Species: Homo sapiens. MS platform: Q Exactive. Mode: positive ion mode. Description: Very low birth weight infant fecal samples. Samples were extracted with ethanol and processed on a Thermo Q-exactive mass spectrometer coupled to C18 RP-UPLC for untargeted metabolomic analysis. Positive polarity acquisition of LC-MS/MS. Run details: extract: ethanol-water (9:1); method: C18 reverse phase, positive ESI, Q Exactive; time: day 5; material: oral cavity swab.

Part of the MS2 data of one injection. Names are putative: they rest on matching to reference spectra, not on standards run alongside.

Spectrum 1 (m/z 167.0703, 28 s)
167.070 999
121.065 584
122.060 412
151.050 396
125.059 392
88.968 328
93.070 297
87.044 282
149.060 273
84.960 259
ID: Composition C9H11O3+; not identified further. May be an in-source fragment.
Assigned peaks: m/z 87.044 C4H7O2+ (C5H4O lost); m/z 93.070 C7H9+ (C2H2O3 lost); m/z 121.065 C8H9O+ (CH2O2 lost); m/z 125.059 C7H9O2+ (C2H2O lost); m/z 149.060 C9H9O2+ (H2O lost); m/z 167.070 precursor

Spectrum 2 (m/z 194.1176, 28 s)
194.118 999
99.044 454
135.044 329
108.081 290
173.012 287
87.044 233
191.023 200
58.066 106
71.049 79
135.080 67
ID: Composition C11H16NO2+; not identified further.
Assigned peaks: m/z 58.066 C3H8N+; m/z 71.049 C4H7O+; m/z 87.044 C4H7O2+; m/z 99.044 C5H7O2+ (C6H9N lost); m/z 108.081 C7H10N+ (C4H6O2 lost); m/z 135.044 C8H7O2+ (C3H9N lost); m/z 135.080 C9H11O+ (C2H5NO lost); m/z 194.118 precursor

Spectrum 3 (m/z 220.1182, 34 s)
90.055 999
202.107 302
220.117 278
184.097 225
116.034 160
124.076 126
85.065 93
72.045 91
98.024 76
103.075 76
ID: [M+H]+ of pantothenic acid (C9H17NO5); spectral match. CC(C)(CO)C(O)C(=O)NCCC(=O)O.
Assigned peaks: m/z 72.045 C3H6NO+; m/z 85.065 C5H9O+; m/z 90.055 C3H8NO2+; m/z 98.024 C4H4NO2+; m/z 103.075 C5H11O2+ from *C(O)C(C)(C)CO; m/z 116.034 C4H6NO3+ from *C(=O)NCCC(=O)O; m/z 124.076 C7H10NO+ (C2H8O4 lost); m/z 184.097 C9H14NO3+ (2 H2O lost); m/z 202.107 C9H16NO4+ (H2O lost); m/z 220.117 precursor

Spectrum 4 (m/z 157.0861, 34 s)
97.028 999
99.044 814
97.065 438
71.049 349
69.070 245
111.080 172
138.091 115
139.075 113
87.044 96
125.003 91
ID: Composition C8H13O3+; not identified further.
Assigned peaks: m/z 69.070 C5H9+ (C3H4O3 lost); m/z 71.049 C4H7O+ (C4H6O2 lost); m/z 87.044 C4H7O2+ (C4H6O lost); m/z 97.028 C5H5O2+ (C3H8O lost); m/z 97.065 C6H9O+ (C2H4O2 lost); m/z 99.044 C5H7O2+ (C3H6O lost); m/z 111.080 C7H11O+ (CH2O2 lost); m/z 139.075 C8H11O2+ (H2O lost)

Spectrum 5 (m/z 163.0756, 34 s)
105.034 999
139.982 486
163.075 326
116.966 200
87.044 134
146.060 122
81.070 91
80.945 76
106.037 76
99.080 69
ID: Composition C10H11O2+; not identified further.
Structure candidates for C10H10O2 [M+H]+, most likely first: Benzoylacetone, CC(=O)CC(=O)c1ccccc1 14%; Allyl benzoate, C=CCOC(=O)c1ccccc1 3%; none of these 83%
Assigned peaks: m/z 81.070 C6H9+ (C4H2O2 lost); m/z 87.044 C4H7O2+ (C6H4 lost); m/z 105.034 C7H5O+ (C3H6O lost); m/z 163.075 precursor

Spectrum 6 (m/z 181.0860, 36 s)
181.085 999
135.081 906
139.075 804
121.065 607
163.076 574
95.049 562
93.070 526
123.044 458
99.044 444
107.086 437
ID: Composition C10H13O3+; not identified further.
Assigned peaks: m/z 93.070 C7H9+ (C3H4O3 lost); m/z 95.049 C6H7O+ (C4H6O2 lost); m/z 99.044 C5H7O2+ (C5H6O lost); m/z 107.086 C8H11+ (C2H2O3 lost); m/z 121.065 C8H9O+ (C2H4O2 lost); m/z 123.044 C7H7O2+ (C3H6O lost); m/z 135.081 C9H11O+ (CH2O2 lost); m/z 139.075 C8H11O2+ (C2H2O lost); m/z 163.076 C10H11O2+ (H2O lost); m/z 181.085 precursor

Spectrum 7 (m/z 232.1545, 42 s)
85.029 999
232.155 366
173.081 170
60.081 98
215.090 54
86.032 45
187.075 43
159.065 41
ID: CAR 4:0, C11H21NO4, [M+H]+ (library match).
Assigned peaks: m/z 60.081 C3H10N+; m/z 85.029 C4H5O2+; m/z 173.081 C8H13O4+ (C3H9N lost); m/z 232.155 precursor

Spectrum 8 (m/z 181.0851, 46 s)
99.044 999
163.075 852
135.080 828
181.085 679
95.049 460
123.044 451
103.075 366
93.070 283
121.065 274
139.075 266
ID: Composition C10H13O3+; not identified further.
Assigned peaks: m/z 93.070 C7H9+ (C3H4O3 lost); m/z 95.049 C6H7O+ (C4H6O2 lost); m/z 99.044 C5H7O2+ (C5H6O lost); m/z 121.065 C8H9O+ (C2H4O2 lost); m/z 123.044 C7H7O2+ (C3H6O lost); m/z 135.080 C9H11O+ (CH2O2 lost); m/z 139.075 C8H11O2+ (C2H2O lost); m/z 163.075 C10H11O2+ (H2O lost); m/z 181.085 precursor

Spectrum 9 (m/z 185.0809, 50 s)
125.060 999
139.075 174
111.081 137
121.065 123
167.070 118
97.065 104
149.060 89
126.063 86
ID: Composition C9H13O4+; not identified further.
Assigned peaks: m/z 97.065 C6H9O+ (C3H4O3 lost); m/z 111.081 C7H11O+ (C2H2O3 lost); m/z 121.065 C8H9O+ (CH2O2 + H2O lost); m/z 125.060 C7H9O2+ (C2H4O2 lost); m/z 139.075 C8H11O2+ (CH2O2 lost); m/z 149.060 C9H9O2+ (2 H2O lost); m/z 167.070 C9H11O3+ (H2O lost)

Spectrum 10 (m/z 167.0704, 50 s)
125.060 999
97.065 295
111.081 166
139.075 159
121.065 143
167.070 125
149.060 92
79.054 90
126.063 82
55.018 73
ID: Level 3: related to the [M+H-H2O]+ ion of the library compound, CC1(C)C2CCC1(C(=O)O)C(=O)C2, with +O -CH2 (+1.9793 Da). That gives C9H11O3+. Treat the relationship as a lead only.
Assigned peaks: m/z 55.018 C3H3O+; m/z 79.054 C6H7+ (C3H4O3 lost); m/z 97.065 C6H9O+ (C3H2O2 lost); m/z 111.081 C7H11O+ (C2O2 lost); m/z 121.065 C8H9O+ (CH2O2 lost); m/z 125.060 C7H9O2+ (C2H2O lost); m/z 139.075 C8H11O2+ (CO lost); m/z 149.060 C9H9O2+ (H2O lost); m/z 167.070 precursor

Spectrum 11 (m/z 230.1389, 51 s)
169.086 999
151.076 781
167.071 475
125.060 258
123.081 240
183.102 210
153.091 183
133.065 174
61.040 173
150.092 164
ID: C11H20NO4+; most likely C11H16O4 as [M+NH4]+. No structure assigned.
Assigned peaks: m/z 125.060 C7H9O2+; m/z 133.065 C9H9O+ (C2H11NO3 lost); m/z 150.092 C9H12NO+ (C2H8O3 lost); m/z 151.076 C9H11O2+ (C2H9NO2 lost); m/z 153.091 C9H13O2+ (C2H7NO2 lost); m/z 167.071 C9H11O3+ (C2H9NO lost); m/z 169.086 C9H13O3+ (C2H7NO lost); m/z 183.102 C10H15O3+ (CH5NO lost)

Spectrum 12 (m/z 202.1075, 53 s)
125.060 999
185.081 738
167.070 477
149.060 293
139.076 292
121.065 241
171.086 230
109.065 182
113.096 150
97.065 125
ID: Composition C9H16NO4+; not identified further.
Assigned peaks: m/z 97.065 C6H9O+; m/z 109.065 C7H9O+ (C2H7NO3 lost); m/z 113.096 C7H13O+ (C2H3NO3 lost); m/z 121.065 C8H9O+ (CH7NO3 lost); m/z 125.060 C7H9O2+ (C2H7NO2 lost); m/z 139.076 C8H11O2+ (CH5NO2 lost); m/z 149.060 C9H9O2+ (2 H2O + NH3 lost); m/z 167.070 C9H11O3+ (H2O + NH3 lost); m/z 185.081 C9H13O4+ (NH3 lost)

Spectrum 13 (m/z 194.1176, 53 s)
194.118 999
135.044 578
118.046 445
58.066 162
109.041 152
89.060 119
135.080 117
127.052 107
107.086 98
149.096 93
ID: Composition C11H16NO2+; not identified further.
Assigned peaks: m/z 107.086 C8H11+ (C3H5NO2 lost); m/z 135.044 C8H7O2+ (C3H9N lost); m/z 135.080 C9H11O+ (C2H5NO lost); m/z 149.096 C10H13O+ (CH3NO lost); m/z 194.118 precursor

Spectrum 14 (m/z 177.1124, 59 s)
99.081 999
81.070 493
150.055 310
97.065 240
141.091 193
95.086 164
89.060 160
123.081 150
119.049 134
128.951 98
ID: C8H17O4+; most likely C8H16O4 as [M+H]+. No structure assigned.
Assigned peaks: m/z 81.070 C6H9+ (C2H8O4 lost); m/z 89.060 C4H9O2+ (C4H8O2 lost); m/z 95.086 C7H11+ (CH6O4 lost); m/z 97.065 C6H9O+ (C2H8O3 lost); m/z 99.081 C6H11O+ (C2H6O3 lost); m/z 141.091 C8H13O2+ (2 H2O lost)

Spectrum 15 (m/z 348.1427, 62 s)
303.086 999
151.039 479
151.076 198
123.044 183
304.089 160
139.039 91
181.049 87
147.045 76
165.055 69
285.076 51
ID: Composition C18H22NO6+; not identified further.
Assigned peaks: m/z 123.044 C7H7O2+; m/z 139.039 C7H7O3+; m/z 147.045 C9H7O2+; m/z 151.039 C8H7O3+; m/z 151.076 C9H11O2+; m/z 165.055 C9H9O3+; m/z 181.049 C9H9O4+; m/z 285.076 C16H13O5+ (C2H9NO lost); m/z 303.086 C16H15O6+ (C2H7N lost)

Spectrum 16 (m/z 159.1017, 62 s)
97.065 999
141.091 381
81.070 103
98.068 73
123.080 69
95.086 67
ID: C8H15O3+; most likely C8H14O3 as [M+H]+. No structure assigned.
Assigned peaks: m/z 81.070 C6H9+ (C2H6O3 lost); m/z 95.086 C7H11+ (CH2O2 + H2O lost); m/z 97.065 C6H9O+ (C2H6O2 lost); m/z 141.091 C8H13O2+ (H2O lost)

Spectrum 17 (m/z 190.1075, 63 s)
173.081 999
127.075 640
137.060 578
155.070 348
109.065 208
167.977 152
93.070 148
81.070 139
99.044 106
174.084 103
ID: Composition C8H16NO4+; not identified further.
Assigned peaks: m/z 81.070 C6H9+; m/z 93.070 C7H9+ (CH7NO4 lost); m/z 99.044 C5H7O2+ (C3H9NO2 lost); m/z 109.065 C7H9O+ (CH7NO3 lost); m/z 127.075 C7H11O2+ (CH5NO2 lost); m/z 137.060 C8H9O2+ (2 H2O + NH3 lost); m/z 155.070 C8H11O3+ (H2O + NH3 lost); m/z 173.081 C8H13O4+ (NH3 lost)

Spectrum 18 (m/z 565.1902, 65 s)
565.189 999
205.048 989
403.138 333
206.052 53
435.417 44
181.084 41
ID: C25H34NaO13+; most likely C25H34O13 as [M+Na]+. No structure assigned.
Assigned peaks: m/z 181.084 C8H14NaO3+; m/z 205.048 C9H10NaO4+; m/z 565.189 precursor

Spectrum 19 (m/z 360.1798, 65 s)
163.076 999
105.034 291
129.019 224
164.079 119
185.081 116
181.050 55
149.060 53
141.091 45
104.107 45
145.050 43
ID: C20H26NO5+; most likely C20H22O5 as [M+NH4]+. No structure assigned.
Structure candidates for C20H22O5 [M+NH4]+, most likely first: Di(propylene glycol) dibenzoate, CC(COCC(C)OC(=O)c1ccccc1)OC(=O)c1ccccc1 30%; 2-(2-benzoyloxypropoxy)propyl benzoate, CC(COC(=O)c1ccccc1)OCC(C)OC(=O)c1ccccc1 14%; 3-(3-benzoyloxypropoxy)propyl benzoate, O=C(OCCCOCCCOC(=O)c1ccccc1)c1ccccc1 8%; 2-(1-benzoyloxypropan-2-yloxy)propyl benzoate, CC(COC(=O)c1ccccc1)OC(C)COC(=O)c1ccccc1 7%; none of these 41%
Assigned peaks: m/z 105.034 C7H5O+; m/z 129.019 C5H5O4+; m/z 141.091 C8H13O2+; m/z 145.050 C6H9O4+; m/z 149.060 C9H9O2+; m/z 163.076 C10H11O2+; m/z 181.050 C9H9O4+; m/z 185.081 C9H13O4+

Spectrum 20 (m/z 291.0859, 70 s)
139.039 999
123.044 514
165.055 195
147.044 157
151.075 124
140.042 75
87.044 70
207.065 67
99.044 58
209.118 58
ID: Formula C15H14O6, ion [M+H]+. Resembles epicatechin (Oc1cc(O)c2c(c1)OC(c1ccc(O)c(O)c1)C(O)C2) but not peak for peak; possibly an isomer. The spectrum does not separate it from 3`,4,4`,5,7-Pentahydroxyflavan (Oc1cc(O)c2c(c1)OC(c1ccc(O)c(O)c1)CC2O).
Assigned peaks: m/z 123.044 C7H7O2+; m/z 139.039 C7H7O3+; m/z 147.044 C9H7O2+; m/z 165.055 C9H9O3+; m/z 207.065 C11H11O4+ (C4H4O2 lost)

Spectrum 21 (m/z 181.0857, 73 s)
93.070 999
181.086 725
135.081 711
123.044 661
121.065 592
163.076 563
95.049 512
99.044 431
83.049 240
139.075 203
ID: Composition C10H13O3+; not identified further.
Assigned peaks: m/z 83.049 C5H7O+ (C5H6O2 lost); m/z 93.070 C7H9+ (C3H4O3 lost); m/z 95.049 C6H7O+ (C4H6O2 lost); m/z 99.044 C5H7O2+ (C5H6O lost); m/z 121.065 C8H9O+ (C2H4O2 lost); m/z 123.044 C7H7O2+ (C3H6O lost); m/z 135.081 C9H11O+ (CH2O2 lost); m/z 139.075 C8H11O2+ (C2H2O lost); m/z 163.076 C10H11O2+ (H2O lost); m/z 181.086 precursor

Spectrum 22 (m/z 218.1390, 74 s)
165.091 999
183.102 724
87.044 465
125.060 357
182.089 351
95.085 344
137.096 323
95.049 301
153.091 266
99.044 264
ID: C10H20NO4+; most likely C10H16O4 as [M+NH4]+. No structure assigned.
Assigned peaks: m/z 87.044 C4H7O2+; m/z 95.049 C6H7O+; m/z 95.085 C7H11+; m/z 99.044 C5H7O2+; m/z 125.060 C7H9O2+ (C3H11NO2 lost); m/z 137.096 C9H13O+ (CH7NO3 lost); m/z 153.091 C9H13O2+ (CH7NO2 lost); m/z 165.091 C10H13O2+ (2 H2O + NH3 lost); m/z 183.102 C10H15O3+ (H2O + NH3 lost)

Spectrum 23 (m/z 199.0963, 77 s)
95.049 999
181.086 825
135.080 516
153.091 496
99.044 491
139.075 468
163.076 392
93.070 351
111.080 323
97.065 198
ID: Composition C10H15O4+; not identified further.
Assigned peaks: m/z 93.070 C7H9+; m/z 95.049 C6H7O+; m/z 97.065 C6H9O+; m/z 99.044 C5H7O2+; m/z 111.080 C7H11O+ (C3H4O3 lost); m/z 135.080 C9H11O+ (CH2O2 + H2O lost); m/z 139.075 C8H11O2+ (C2H4O2 lost); m/z 153.091 C9H13O2+ (CH2O2 lost); m/z 163.076 C10H11O2+ (2 H2O lost); m/z 181.086 C10H13O3+ (H2O lost)

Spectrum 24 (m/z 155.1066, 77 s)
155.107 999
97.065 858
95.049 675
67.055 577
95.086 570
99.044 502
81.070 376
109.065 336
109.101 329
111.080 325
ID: Composition C9H15O2+; not identified further.
Assigned peaks: m/z 67.055 C5H7+ (C4H8O2 lost); m/z 81.070 C6H9+ (C3H6O2 lost); m/z 95.049 C6H7O+ (C3H8O lost); m/z 95.086 C7H11+ (C2H4O2 lost); m/z 97.065 C6H9O+ (C3H6O lost); m/z 99.044 C5H7O2+ (C4H8 lost); m/z 109.065 C7H9O+ (C2H6O lost); m/z 109.101 C8H13+ (CH2O2 lost); m/z 111.080 C7H11O+ (C2H4O lost); m/z 155.107 precursor

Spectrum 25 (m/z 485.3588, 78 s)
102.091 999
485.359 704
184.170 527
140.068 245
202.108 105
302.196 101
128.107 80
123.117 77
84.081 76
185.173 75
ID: C26H49N2O6+; most likely C26H48N2O6 as [M+H]+. No structure assigned.
Structure candidates for C26H48N2O6 [M+H]+, most likely first: CC1(C)CC(OC(=O)CCC(=O)OC2CC(C)(C)N(CCO)C(C)(C)C2)CC(C)(C)N1CCO 49%; CCON1C(C)(C)CC(OC(=O)CCC(=O)OC2CC(C)(C)N(OCC)C(C)(C)C2)CC1(C)C 5%; none of these 46%
Assigned peaks: m/z 84.081 C5H10N+; m/z 102.091 C5H12NO+; m/z 123.117 C9H15+; m/z 128.107 C7H14NO+; m/z 184.170 C11H22NO+; m/z 202.108 C9H16NO4+; m/z 302.196 C15H28NO5+; m/z 485.359 precursor

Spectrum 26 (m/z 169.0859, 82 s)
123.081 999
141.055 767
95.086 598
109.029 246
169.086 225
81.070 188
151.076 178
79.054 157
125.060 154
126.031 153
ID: Composition C9H13O3+; not identified further.
Assigned peaks: m/z 79.054 C6H7+ (C3H6O3 lost); m/z 81.070 C6H9+ (C3H4O3 lost); m/z 95.086 C7H11+ (C2H2O3 lost); m/z 109.029 C6H5O2+ (C3H8O lost); m/z 125.060 C7H9O2+ (C2H4O lost); m/z 126.031 C6H6O3+•; m/z 141.055 C7H9O3+ (C2H4 lost); m/z 151.076 C9H11O2+ (H2O lost); m/z 169.086 precursor

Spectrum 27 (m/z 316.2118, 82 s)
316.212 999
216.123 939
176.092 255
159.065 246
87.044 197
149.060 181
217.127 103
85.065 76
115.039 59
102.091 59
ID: C16H30NO5+; most likely C16H29NO5 as [M+H]+. No structure assigned.
Structure candidates for C16H29NO5 [M+H]+, most likely first: COC(=O)CCC(=O)OCCN1C(C)(C)CC(O)CC1(C)C 49%; C=C(CC(=O)OC)OOCCN1C(C)(C)CC(O)CC1(C)C 6%; COC(=O)CCC(=O)OCCN1C(C)(C)CCC(O)C1(C)C 3%; none of these 42%
Assigned peaks: m/z 85.065 C5H9O+; m/z 87.044 C4H7O2+; m/z 102.091 C5H12NO+; m/z 115.039 C5H7O3+; m/z 149.060 C9H9O2+; m/z 159.065 C7H11O4+; m/z 176.092 C7H14NO4+; m/z 216.123 C10H18NO4+; m/z 316.212 precursor

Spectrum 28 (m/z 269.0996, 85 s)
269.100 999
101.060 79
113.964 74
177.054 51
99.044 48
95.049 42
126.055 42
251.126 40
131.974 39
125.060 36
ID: Composition C11H18NaO6+; not identified further. This ion alone may not settle the call.
Assigned peaks: m/z 95.049 C6H7O+; m/z 99.044 C5H7O2+; m/z 101.060 C5H9O2+; m/z 125.060 C7H9O2+; m/z 177.054 C10H9O3+ (CH9NaO3 lost); m/z 269.100 precursor

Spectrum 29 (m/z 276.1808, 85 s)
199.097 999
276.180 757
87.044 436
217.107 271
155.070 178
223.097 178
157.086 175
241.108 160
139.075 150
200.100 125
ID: Composition C13H26NO5+; not identified further.
Assigned peaks: m/z 87.044 C4H7O2+; m/z 139.075 C8H11O2+; m/z 157.086 C8H13O3+; m/z 199.097 C10H15O4+ (C3H11NO lost); m/z 217.107 C10H17O5+ (C3H9N lost); m/z 276.180 precursor

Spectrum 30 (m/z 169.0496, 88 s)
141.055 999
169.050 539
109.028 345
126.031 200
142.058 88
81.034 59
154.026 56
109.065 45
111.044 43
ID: Composition C8H9O4+; not identified further.
Assigned peaks: m/z 81.034 C5H5O+ (C3H4O3 lost); m/z 109.028 C6H5O2+ (C2H4O2 lost); m/z 111.044 C6H7O2+ (C2H2O2 lost); m/z 126.031 C6H6O3+•; m/z 141.055 C7H9O3+ (CO lost); m/z 169.050 precursor

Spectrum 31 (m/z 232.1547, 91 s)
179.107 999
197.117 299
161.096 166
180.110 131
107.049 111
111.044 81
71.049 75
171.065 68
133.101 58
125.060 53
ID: C11H22NO4+; most likely C11H18O4 as [M+NH4]+. No structure assigned.
Assigned peaks: m/z 71.049 C4H7O+; m/z 107.049 C7H7O+; m/z 111.044 C6H7O2+; m/z 125.060 C7H9O2+; m/z 133.101 C10H13+ (CH9NO4 lost); m/z 161.096 C11H13O+ (H9NO3 lost); m/z 179.107 C11H15O2+ (2 H2O + NH3 lost); m/z 197.117 C11H17O3+ (H2O + NH3 lost)

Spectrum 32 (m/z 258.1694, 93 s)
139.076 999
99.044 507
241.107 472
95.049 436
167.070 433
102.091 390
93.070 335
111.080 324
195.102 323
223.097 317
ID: Composition C13H24NO4+; not identified further.
Assigned peaks: m/z 93.070 C7H9+; m/z 95.049 C6H7O+; m/z 99.044 C5H7O2+; m/z 111.080 C7H11O+; m/z 139.076 C8H11O2+; m/z 195.102 C11H15O3+ (C2H9NO lost)

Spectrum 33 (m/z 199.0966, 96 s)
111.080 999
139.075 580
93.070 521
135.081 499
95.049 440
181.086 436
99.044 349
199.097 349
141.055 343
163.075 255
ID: Composition C10H15O4+; not identified further.
Assigned peaks: m/z 93.070 C7H9+; m/z 95.049 C6H7O+; m/z 99.044 C5H7O2+; m/z 111.080 C7H11O+ (C3H4O3 lost); m/z 135.081 C9H11O+ (CH2O2 + H2O lost); m/z 139.075 C8H11O2+ (C2H4O2 lost); m/z 141.055 C7H9O3+ (C3H6O lost); m/z 163.075 C10H11O2+ (2 H2O lost); m/z 181.086 C10H13O3+ (H2O lost); m/z 199.097 precursor

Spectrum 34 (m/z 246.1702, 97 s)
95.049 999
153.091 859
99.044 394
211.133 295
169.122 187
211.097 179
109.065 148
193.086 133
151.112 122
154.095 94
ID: C12H24NO4+; most likely C12H20O4 as [M+NH4]+. No structure assigned.
Structure candidates for C12H20O4 [M+NH4]+, most likely first: CC(=O)CCC(=O)CCCCCCC(=O)O (in silico) 11%; none of these 89%
Assigned peaks: m/z 95.049 C6H7O+; m/z 99.044 C5H7O2+; m/z 109.065 C7H9O+; m/z 151.112 C10H15O+ (C2H9NO3 lost); m/z 153.091 C9H13O2+ (C3H11NO2 lost); m/z 169.122 C10H17O2+ (C2H7NO2 lost); m/z 211.133 C12H19O3+ (H2O + NH3 lost)

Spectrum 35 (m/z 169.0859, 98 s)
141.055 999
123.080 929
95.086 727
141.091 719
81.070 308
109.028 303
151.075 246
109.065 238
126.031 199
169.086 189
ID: Composition C9H13O3+; not identified further.
Assigned peaks: m/z 81.070 C6H9+ (C3H4O3 lost); m/z 95.086 C7H11+ (C2H2O3 lost); m/z 109.028 C6H5O2+ (C3H8O lost); m/z 109.065 C7H9O+ (C2H4O2 lost); m/z 126.031 C6H6O3+•; m/z 141.055 C7H9O3+ (C2H4 lost); m/z 141.091 C8H13O2+ (CO lost); m/z 151.075 C9H11O2+ (H2O lost); m/z 169.086 precursor

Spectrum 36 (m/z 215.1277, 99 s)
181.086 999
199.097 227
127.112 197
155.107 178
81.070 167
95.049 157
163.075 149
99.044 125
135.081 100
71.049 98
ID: Composition C11H19O4+; not identified further.
Assigned peaks: m/z 71.049 C4H7O+; m/z 81.070 C6H9+; m/z 95.049 C6H7O+; m/z 99.044 C5H7O2+; m/z 127.112 C8H15O+ (C3H4O3 lost); m/z 135.081 C9H11O+ (C2H8O3 lost); m/z 155.107 C9H15O2+ (C2H4O2 lost); m/z 163.075 C10H11O2+ (CH8O2 lost); m/z 181.086 C10H13O3+ (CH6O lost); m/z 199.097 C10H15O4+ (CH4 lost)

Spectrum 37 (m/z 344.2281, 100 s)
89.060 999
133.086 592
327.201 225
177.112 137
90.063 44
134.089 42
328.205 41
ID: [M+NH4]+ of C14H30O8: heptaethylene glycol, OCCOCCOCCOCCOCCOCCOCCO.
Structure candidates for C14H30O8 [M+NH4]+, most likely first: heptaethylene glycol, OCCOCCOCCOCCOCCOCCOCCO 96%; none of these 4%
Assigned peaks: m/z 89.060 C4H9O2+ from *CCOCCO; m/z 133.086 C6H13O3+ from *CCOCCOCCO; m/z 177.112 C8H17O4+ from *CCOCCOCCOCCO; m/z 327.201 C14H31O8+ (NH3 lost)

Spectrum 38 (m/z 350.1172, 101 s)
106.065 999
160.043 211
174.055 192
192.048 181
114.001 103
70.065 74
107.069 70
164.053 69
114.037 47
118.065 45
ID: Ampicillin, C16H19N3O4S, [M+H]+, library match (level 2). SMILES CC1(C)SC2C(NC(=O)C(N)c3ccccc3)C(=O)N2C1C(=O)O.
Assigned peaks: m/z 70.065 C4H8N+; m/z 106.065 C7H8N+ from *C(N)c1ccccc1; m/z 114.001 C4H4NOS+; m/z 114.037 C5H8NS+; m/z 118.065 C8H8N+; m/z 160.043 C6H10NO2S+; m/z 164.053 C9H10NS+; m/z 174.055 C10H8NO2+; m/z 192.048 C10H10NOS+
